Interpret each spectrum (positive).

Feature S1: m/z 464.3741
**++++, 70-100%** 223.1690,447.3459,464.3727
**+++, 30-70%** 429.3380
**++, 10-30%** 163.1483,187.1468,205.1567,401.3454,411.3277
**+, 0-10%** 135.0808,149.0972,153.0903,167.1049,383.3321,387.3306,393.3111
Best ion formula, uncertain: C28H50NO4+. Retention 1.6 min.
Peak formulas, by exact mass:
  135.0808 C9H11O+
  153.0903 C9H13O2+
  163.1483 C12H19+
  223.1690 C14H23O2+
  383.3321 C27H43O+ (CH7NO3 lost)
  411.3277 C28H43O2+ (2 H2O + NH3 lost)
  429.3380 C28H45O3+ (H2O + NH3 lost)
  447.3459 C28H47O4+ (NH3 lost)
  464.3727 C28H50NO4+ (precursor)

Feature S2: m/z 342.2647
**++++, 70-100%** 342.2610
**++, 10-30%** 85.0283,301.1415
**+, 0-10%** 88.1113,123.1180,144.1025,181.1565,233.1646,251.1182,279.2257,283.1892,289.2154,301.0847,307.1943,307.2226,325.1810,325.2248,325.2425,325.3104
CAR 12:1, C19H35NO4, [M+H]+; acylcarnitine by its class-specific fragments. Retention 0.6 min.
Peak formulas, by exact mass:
  85.0283 C4H5O2+
  88.1113 C5H14N+
  144.1025 C7H14NO2+ (C12H22O2 lost)
  283.1892 C16H27O4+ (C3H9N lost)
  289.2154 C19H29O2+ (2 H2O + NH3 lost)
  342.2610 C19H36NO4+ (precursor)

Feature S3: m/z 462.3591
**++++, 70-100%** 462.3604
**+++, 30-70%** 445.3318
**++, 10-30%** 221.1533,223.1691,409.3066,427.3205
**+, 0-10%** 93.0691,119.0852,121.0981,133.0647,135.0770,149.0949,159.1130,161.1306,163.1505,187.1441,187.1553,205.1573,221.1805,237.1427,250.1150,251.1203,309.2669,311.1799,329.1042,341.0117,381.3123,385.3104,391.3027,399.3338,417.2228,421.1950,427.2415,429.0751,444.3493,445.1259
Ion formula C28H48NO4+; adduct and structure open. Retention 1.2 min.
Peak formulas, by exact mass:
  93.0691 C7H9+
  119.0852 C9H11+
  133.0647 C9H9O+
  221.1533 C14H21O2+
  223.1691 C14H23O2+
  385.3104 C26H41O2+ (C2H7NO2 lost)
  427.3205 C28H43O3+ (H2O + NH3 lost)
  444.3493 C28H46NO3+ (H2O lost)
  445.3318 C28H45O4+ (NH3 lost)
  462.3604 C28H48NO4+ (precursor)

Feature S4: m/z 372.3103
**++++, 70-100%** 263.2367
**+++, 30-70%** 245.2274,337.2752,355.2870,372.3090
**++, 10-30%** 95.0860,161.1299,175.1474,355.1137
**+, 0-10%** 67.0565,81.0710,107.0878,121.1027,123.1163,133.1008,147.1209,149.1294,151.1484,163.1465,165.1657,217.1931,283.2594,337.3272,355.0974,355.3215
Lipid MG 18:2 (C21H38O4, [M+NH4]+); chains and positions are not fixed. Retention 2.4 min.
Peak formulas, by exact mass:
  95.0860 C7H11+
  123.1163 C9H15+
  133.1008 C10H13+
  151.1484 C11H19+
  175.1474 C13H19+ (C8H23NO4 lost)
  245.2274 C18H29+ (C3H13NO4 lost)
  263.2367 C18H31O+ (C3H11NO3 lost)
  337.2752 C21H37O3+ (H2O + NH3 lost)
  372.3090 C21H42NO4+ (precursor)

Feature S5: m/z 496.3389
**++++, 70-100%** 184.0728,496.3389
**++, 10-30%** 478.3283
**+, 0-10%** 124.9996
Ion formula C24H51NO7P+; adduct and structure open. Likely class: Glycerophospholipids. Retention 1.4 min.
Peak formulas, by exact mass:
  124.9996 C2H6O4P+
  184.0728 C5H15NO4P+
  478.3283 C24H49NO6P+ (H2O lost)
  496.3389 C24H51NO7P+ (precursor)

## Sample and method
Sample origin: Homo sapiens
Study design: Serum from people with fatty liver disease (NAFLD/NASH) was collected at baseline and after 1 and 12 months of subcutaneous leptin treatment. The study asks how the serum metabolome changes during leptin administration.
Time: 1 month
Treatment: subcutaneous leptin
Method: positive mode QTOF
Clinical group: fatty liver disease (NAFLD)
Material: serum
Project: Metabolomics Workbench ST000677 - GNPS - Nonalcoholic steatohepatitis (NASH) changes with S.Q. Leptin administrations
